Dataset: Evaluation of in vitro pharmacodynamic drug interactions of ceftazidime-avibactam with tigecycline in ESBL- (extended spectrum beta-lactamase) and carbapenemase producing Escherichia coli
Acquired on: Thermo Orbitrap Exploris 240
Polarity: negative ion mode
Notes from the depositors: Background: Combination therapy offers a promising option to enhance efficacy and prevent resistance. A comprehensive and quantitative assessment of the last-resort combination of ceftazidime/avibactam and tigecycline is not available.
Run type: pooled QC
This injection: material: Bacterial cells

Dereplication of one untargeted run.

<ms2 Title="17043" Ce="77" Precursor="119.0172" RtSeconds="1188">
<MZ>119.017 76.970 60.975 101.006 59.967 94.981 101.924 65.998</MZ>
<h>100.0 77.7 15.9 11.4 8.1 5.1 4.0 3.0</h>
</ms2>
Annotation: No confident match or formula.

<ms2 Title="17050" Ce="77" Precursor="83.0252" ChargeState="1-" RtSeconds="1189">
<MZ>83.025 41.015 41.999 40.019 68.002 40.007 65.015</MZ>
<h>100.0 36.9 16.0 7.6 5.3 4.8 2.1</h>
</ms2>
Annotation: Composition C3H3N2O-; not identified further.
Peak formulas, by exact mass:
  40.019 C2H2N- (HNCO lost)
  41.999 CNO- (C2H3N lost)
  65.015 C3HN2- (H2O lost)
  68.002 C2N2O-•
  83.025 precursor

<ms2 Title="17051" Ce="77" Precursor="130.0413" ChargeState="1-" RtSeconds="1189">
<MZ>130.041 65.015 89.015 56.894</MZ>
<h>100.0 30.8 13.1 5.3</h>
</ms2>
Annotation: Likely formula C7H5N3 ([M-H]-, ion C7H4N3-).
Peak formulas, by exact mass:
  65.015 C3HN2- (C4H3N lost)
  130.041 precursor
Chance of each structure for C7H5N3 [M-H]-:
  2-methylprop-1-ene-1,1,3-tricarbonitrile, CC(CC#N)=C(C#N)C#N: 0.29
  2-(1,3-dihydropyrrol-2-ylidene)propanedinitrile, N#CC(C#N)=C1CC=CN1: 0.04
  Cc1[nH]c(C#N)cc1C#N (in silico): 0.03
  (4-iminocyclohexa-2,5-dien-1-ylidene)cyanamide, N#CN=C1C=CC(=N)C=C1: 0.03
  not listed: 0.61

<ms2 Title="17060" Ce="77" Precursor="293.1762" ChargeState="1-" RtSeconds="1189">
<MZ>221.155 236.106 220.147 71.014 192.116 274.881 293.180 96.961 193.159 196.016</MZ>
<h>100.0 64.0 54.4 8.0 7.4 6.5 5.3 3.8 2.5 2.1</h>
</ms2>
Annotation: No confident match or formula.

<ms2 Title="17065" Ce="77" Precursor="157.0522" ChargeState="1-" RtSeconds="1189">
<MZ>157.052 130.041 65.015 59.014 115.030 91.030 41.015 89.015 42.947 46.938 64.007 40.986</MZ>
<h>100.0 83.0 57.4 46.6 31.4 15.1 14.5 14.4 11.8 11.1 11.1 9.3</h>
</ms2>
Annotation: Likely formula C8H6N4 ([M-H]-, ion C8H5N4-).
Peak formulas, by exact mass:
  64.007 C3N2-•
  65.015 C3HN2- (C5H4N2 lost)
  91.030 C5H3N2- (C3H2N2 lost)
  130.041 C7H4N3- (HCN lost)
  157.052 precursor
Chance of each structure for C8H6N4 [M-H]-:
  [3-(cyanoamino)phenyl]cyanamide, N#CNc1cccc(NC#N)c1: 0.26
  1H-benzimidazol-2-ylcyanamide, N#CNc1nc2ccccc2[nH]1: 0.11
  2-amino-3H-benzimidazole-5-carbonitrile, N#Cc1ccc2nc(N)[nH]c2c1: 0.04
  [2-(cyanoamino)phenyl]cyanamide, N#CNc1ccccc1NC#N: 0.04
  not listed: 0.55

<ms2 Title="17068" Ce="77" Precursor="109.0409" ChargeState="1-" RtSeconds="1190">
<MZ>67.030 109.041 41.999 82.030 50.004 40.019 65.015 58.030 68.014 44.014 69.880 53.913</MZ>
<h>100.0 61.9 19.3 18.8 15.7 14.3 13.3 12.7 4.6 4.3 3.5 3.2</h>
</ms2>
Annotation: Likely formula C5H6N2O ([M-H]-, ion C5H5N2O-).
Peak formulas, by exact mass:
  40.019 C2H2N- (C3H3NO lost)
  41.999 CNO- (C4H5N lost)
  44.014 CH2NO- (C4H3N lost)
  50.004 C3N- (C2H5NO lost)
  65.015 C3HN2- (C2H4O lost)
  67.030 C3H3N2- (C2H2O lost)
  68.014 C3H2NO- (C2H3N lost)
  82.030 C4H4NO- (HCN lost)
  109.041 precursor
Chance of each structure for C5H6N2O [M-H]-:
  N-[(Z)-2-cyanoethenyl]acetamide, CC(=O)NC=CC#N: 0.30
  N-(1-cyanoethenyl)acetamide, C=C(C#N)NC(C)=O: 0.08
  not listed: 0.62

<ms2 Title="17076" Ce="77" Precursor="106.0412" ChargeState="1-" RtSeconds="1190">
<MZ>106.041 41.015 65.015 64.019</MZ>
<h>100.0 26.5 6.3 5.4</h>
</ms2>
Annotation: Composition C5H4N3-; not identified further.
Peak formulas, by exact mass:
  64.019 C4H2N- (CH2N2 lost)
  65.015 C3HN2- (C2H3N lost)
  106.041 precursor

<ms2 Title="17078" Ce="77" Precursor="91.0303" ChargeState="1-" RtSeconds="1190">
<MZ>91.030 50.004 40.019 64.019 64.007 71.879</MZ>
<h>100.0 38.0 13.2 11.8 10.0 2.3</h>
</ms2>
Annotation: Composition C5H3N2-; not identified further.
Peak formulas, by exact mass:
  50.004 C3N- (C2H3N lost)
  64.007 C3N2-•
  64.019 C4H2N- (HCN lost)
  91.030 precursor

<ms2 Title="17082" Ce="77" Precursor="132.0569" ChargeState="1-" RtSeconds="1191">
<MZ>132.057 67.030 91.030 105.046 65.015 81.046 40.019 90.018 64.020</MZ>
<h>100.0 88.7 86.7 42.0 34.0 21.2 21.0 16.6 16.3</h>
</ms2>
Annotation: Composition C7H6N3-; not identified further.
Peak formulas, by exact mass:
  40.019 C2H2N- (C5H4N2 lost)
  64.020 C4H2N- (C3H4N2 lost)
  65.015 C3HN2- (C4H5N lost)
  67.030 C3H3N2- (C4H3N lost)
  91.030 C5H3N2- (C2H3N lost)
  105.046 C6H5N2- (HCN lost)
  132.057 precursor

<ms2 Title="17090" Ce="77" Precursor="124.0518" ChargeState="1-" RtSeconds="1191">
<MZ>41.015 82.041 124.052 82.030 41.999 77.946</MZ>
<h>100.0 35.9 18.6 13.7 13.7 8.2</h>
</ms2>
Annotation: Likely formula C5H7N3O ([M-H]-, ion C5H6N3O-).
Peak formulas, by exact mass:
  41.999 CNO- (C4H6N2 lost)
  82.030 C4H4NO- (CH2N2 lost)
  82.041 C3H4N3- (C2H2O lost)
  124.052 precursor
Chance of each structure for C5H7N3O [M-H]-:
  CC1=NC(=N)NC(=O)C1 (in silico): 0.06
  6-amino-2-imino-3H-pyridin-4-ol, N=C1CC(O)=CC(N)=N1: 0.04
  not listed: 0.90

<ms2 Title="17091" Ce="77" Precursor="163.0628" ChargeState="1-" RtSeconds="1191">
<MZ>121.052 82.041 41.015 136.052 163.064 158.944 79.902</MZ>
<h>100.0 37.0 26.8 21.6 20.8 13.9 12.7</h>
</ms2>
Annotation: Likely formula C7H8N4O ([M-H]-, ion C7H7N4O-).
Peak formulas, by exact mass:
  82.041 C3H4N3- (C4H3NO lost)
  121.052 C5H5N4- (C2H2O lost)
  136.052 C6H6N3O- (HCN lost)
  163.064 precursor
Chance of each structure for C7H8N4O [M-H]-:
  2,5-dimethyl-1H-[1,2,4]triazolo[1,5-a]pyrimidin-7-one, Cc1cc(=O)n2[nH]c(C)nc2n1: 0.12
  2-amino-5-methyl-6H-pyrazolo[1,5-a]pyrimidin-7-one, CC1=Nc2cc(N)nn2C(=O)C1: 0.04
  not listed: 0.84

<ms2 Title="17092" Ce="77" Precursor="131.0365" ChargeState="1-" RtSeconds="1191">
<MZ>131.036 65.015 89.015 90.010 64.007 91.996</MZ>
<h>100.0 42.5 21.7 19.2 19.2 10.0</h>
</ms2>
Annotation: Composition C6H3N4-; not identified further.
Peak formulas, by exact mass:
  64.007 C3N2-•
  65.015 C3HN2- (C3H2N2 lost)
  90.010 C4N3- (C2H3N lost)
  131.036 precursor

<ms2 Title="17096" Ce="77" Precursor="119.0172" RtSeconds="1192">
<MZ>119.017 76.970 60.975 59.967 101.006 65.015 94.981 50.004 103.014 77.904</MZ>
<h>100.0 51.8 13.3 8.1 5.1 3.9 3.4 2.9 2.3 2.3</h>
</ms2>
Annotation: No confident match or formula.

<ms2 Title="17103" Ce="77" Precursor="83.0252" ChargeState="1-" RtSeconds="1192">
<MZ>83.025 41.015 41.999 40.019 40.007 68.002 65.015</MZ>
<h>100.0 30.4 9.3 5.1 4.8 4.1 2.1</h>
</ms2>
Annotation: Likely formula C3H4N2O ([M-H]-, ion C3H3N2O-).
Peak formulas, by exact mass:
  40.019 C2H2N- (HNCO lost)
  41.999 CNO- (C2H3N lost)
  65.015 C3HN2- (H2O lost)
  68.002 C2N2O-•
  83.025 precursor
Chance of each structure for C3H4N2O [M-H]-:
  N-cyanoacetamide, CC(=O)NC#N: 0.31
  not listed: 0.69

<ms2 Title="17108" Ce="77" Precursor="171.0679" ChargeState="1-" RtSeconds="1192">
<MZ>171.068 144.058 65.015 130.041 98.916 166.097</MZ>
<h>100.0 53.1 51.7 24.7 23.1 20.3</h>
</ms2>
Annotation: Likely formula C9H8N4 ([M-H]-, ion C9H7N4-).
Peak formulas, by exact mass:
  65.015 C3HN2-
  130.041 C7H4N3- (C2H3N lost)
  144.058 C8H6N3- (HCN lost)
  171.068 precursor
Chance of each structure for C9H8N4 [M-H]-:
  C=C1CC(C)=NC(C#N)=C(C#N)N1: 0.06
  5,7-dimethyl-6H-1,4-diazepine-2,3-dicarbonitrile, CC1=NC(C#N)=C(C#N)N=C(C)C1: 0.04
  2-[1-(cyanomethyl)pyrrolidin-2-ylidene]propanedinitrile, N#CCN1CCCC1=C(C#N)C#N: 0.03
  not listed: 0.87

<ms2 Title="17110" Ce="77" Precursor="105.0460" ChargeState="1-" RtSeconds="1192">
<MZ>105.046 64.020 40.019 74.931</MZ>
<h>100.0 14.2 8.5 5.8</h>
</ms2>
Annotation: Composition C6H5N2-; not identified further.
Peak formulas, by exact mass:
  40.019 C2H2N- (C4H3N lost)
  64.020 C4H2N- (C2H3N lost)
  105.046 precursor

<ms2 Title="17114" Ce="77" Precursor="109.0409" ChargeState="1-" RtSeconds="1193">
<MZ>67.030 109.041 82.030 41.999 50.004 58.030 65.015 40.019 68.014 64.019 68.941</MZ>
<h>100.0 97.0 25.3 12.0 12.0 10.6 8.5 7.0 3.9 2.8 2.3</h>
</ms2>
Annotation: Likely formula C5H6N2O ([M-H]-, ion C5H5N2O-).
Peak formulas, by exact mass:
  40.019 C2H2N- (C3H3NO lost)
  41.999 CNO- (C4H5N lost)
  50.004 C3N- (C2H5NO lost)
  65.015 C3HN2- (C2H4O lost)
  67.030 C3H3N2- (C2H2O lost)
  82.030 C4H4NO- (HCN lost)
  109.041 precursor
Chance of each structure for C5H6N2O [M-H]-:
  N-[(Z)-2-cyanoethenyl]acetamide, CC(=O)NC=CC#N: 0.30
  N-(1-cyanoethenyl)acetamide, C=C(C#N)NC(C)=O: 0.08
  not listed: 0.62

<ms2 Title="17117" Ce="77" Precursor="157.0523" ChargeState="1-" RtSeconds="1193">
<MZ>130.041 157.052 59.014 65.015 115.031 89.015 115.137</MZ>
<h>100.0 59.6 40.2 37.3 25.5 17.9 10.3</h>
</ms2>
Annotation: Likely formula C8H6N4 ([M-H]-, ion C8H5N4-).
Peak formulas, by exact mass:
  65.015 C3HN2- (C5H4N2 lost)
  130.041 C7H4N3- (HCN lost)
  157.052 precursor
Chance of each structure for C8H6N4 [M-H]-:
  [3-(cyanoamino)phenyl]cyanamide, N#CNc1cccc(NC#N)c1: 0.06
  [2-(cyanoamino)phenyl]cyanamide, N#CNc1ccccc1NC#N: 0.06
  quinoxaline-2,3-diimine, N=C1N=c2ccccc2=NC1=N: 0.05
  [4-(cyanoamino)phenyl]cyanamide, N#CNc1ccc(NC#N)cc1: 0.04
  not listed: 0.79
